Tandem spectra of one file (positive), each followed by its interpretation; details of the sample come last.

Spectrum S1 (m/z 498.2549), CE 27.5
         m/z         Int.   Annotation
     59.0500           41     C3H7O+
     69.0707           60      C5H9+
     85.0291           45    C4H5O2+
    105.0188           28    C3H5O4+
    111.1173           70     C8H15+
    127.0393           35    C6H7O3+
    129.1276          100    C8H17O+
    313.1182           50
    341.1119           25
    373.1396           87
-> C21H40NO12+; most likely C21H36O12 as [M+NH4]+. No structure assigned.

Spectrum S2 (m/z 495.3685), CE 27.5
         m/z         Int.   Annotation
     67.0552           13      C5H7+
     79.0549           14      C6H7+
    103.0548           34      C8H7+
    105.0703           19      C8H9+
    107.0496           24     C7H7O+
    135.0806           87    C9H11O+
    163.0756           65  C10H11O2+
    167.0705           78   C9H11O3+
    195.1018          100  C11H15O3+
    213.1123           31  C11H17O4+
-> Ion formula probably C29H51O6+.

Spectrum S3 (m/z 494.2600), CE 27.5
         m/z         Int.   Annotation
     85.0654            9     C5H9O+
     93.0705            8      C7H9+
    107.0860           11     C8H11+
    109.1016           16     C8H13+
    135.1170           24    C10H15+
    149.1325            7    C11H17+
    153.1276           17   C10H17O+
    175.1485            9    C13H19+
    191.0818            8
    211.1695          100  C13H23O2+
-> C22H40NO11+; most likely C22H36O11 as [M+NH4]+. No structure assigned.

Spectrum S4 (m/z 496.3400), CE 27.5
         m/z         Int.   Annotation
     60.0817           15    C3H10N+
     71.0738            6
     86.0971           39    C5H12N+
    104.1075           97   C5H14NO+
    125.0002           24   C2H6O4P+
    184.0735          100 C5H15NO4P+
    478.3294           10 C24H49NO6P+
    496.3401           33  precursor
-> Lipid: LPC 16:0 (C24H50NO7P, [M+H]+). The spectrum gives chain length, not branching or attachment site.

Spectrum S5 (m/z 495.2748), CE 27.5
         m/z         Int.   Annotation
     67.0551           35      C5H7+
     81.0707           37      C6H9+
    125.0963           37    C8H13O+
    127.1121           40    C8H15O+
    161.0600           33   C10H9O2+
    175.0755          100  C11H11O2+
    229.1228           47  C15H17O2+
    247.1329           44  C15H19O3+
    477.2647           41  C30H37O5+
    495.2736           37  precursor
-> Ion formula probably C30H39O6+.

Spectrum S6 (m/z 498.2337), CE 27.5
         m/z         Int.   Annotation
     55.0551           82      C4H7+
     69.0343           53     C4H5O+
     69.0707           36      C5H9+
     83.0499          100     C5H7O+
    102.0555           54   C4H8NO2+
    261.1123           92  C15H17O4+
    336.1267           72
    380.1705           46 C19H26NO7+
    398.1817           73 C19H28NO8+
    498.2351           58  precursor
-> Composition C24H36NO10+; not identified further.

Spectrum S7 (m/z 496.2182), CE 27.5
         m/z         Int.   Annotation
     79.0549           26      C6H7+
     91.0549           77      C7H7+
    115.0546           52      C9H7+
    117.0702           25      C9H9+
    128.0623          100    C10H8+•
    129.0702           49     C10H9+
    141.0699           34     C11H9+
    143.0856           28    C11H11+
    153.0699           22     C12H9+
    165.0701           43     C13H9+
-> C24H34NO10+; most likely C24H30O10 as [M+NH4]+. No structure assigned.

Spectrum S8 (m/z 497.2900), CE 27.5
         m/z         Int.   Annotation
     71.0500           22     C4H7O+
    127.1121           38    C8H15O+
    151.0755           14   C9H11O2+
    161.0600           17   C10H9O2+
    175.0756          100  C11H11O2+
    177.0914           13  C11H13O2+
    189.0914           11  C12H13O2+
    229.1226           46  C15H17O2+
    247.1329           56  C15H19O3+
    497.2890           12  precursor
-> Composition C30H41O6+; not identified further.

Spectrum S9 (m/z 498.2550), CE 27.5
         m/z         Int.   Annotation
     59.0501           40     C3H7O+
     69.0707           60      C5H9+
     85.0291           43    C4H5O2+
    105.0187           26    C3H5O4+
    111.1173           76     C8H15+
    127.0392           35    C6H7O3+
    129.1277          100    C8H17O+
    313.1182           49
    341.1140           31
    373.1400           96
-> C21H40NO12+; most likely C21H36O12 as [M+NH4]+. No structure assigned.

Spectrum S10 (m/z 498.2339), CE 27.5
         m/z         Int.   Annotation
     55.0552           60      C4H7+
     56.0504           24     C3H6N+
     69.0343           16     C4H5O+
     74.0608           21    C3H8NO+
     83.0499          100     C5H7O+
    102.0554           25   C4H8NO2+
    120.0659           19  C4H10NO3+
    380.1706           70 C19H26NO7+
    398.1809           28 C19H28NO8+
    498.2343           20  precursor
-> Composition C24H36NO10+; not identified further.

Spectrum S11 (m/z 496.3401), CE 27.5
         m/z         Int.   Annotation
     60.0817            6    C3H10N+
     86.0971           30    C5H12N+
    125.0001           22   C2H6O4P+
    184.0735          100 C5H15NO4P+
-> lysophosphatidylcholine; LPC 16:0; C24H50NO7P; [M+H]+.

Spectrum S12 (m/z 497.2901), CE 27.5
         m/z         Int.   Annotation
     81.0706           21      C6H9+
    107.0859           22     C8H11+
    137.0599           43    C8H9O2+
    151.0755           33   C9H11O2+
    161.0599           25   C10H9O2+
    163.0757           33  C10H11O2+
    175.0756           75  C11H11O2+
    177.0912           53  C11H13O2+
    189.0911           32  C12H13O2+
    231.1381          100  C15H19O2+
-> Composition C30H41O6+; not identified further.

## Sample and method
Species named by the depositors: Helianthus annuus
Instrument: Q Exactive
Study: Reference metabolome of Helianthus annuus, several tissues, redundant spectra removed
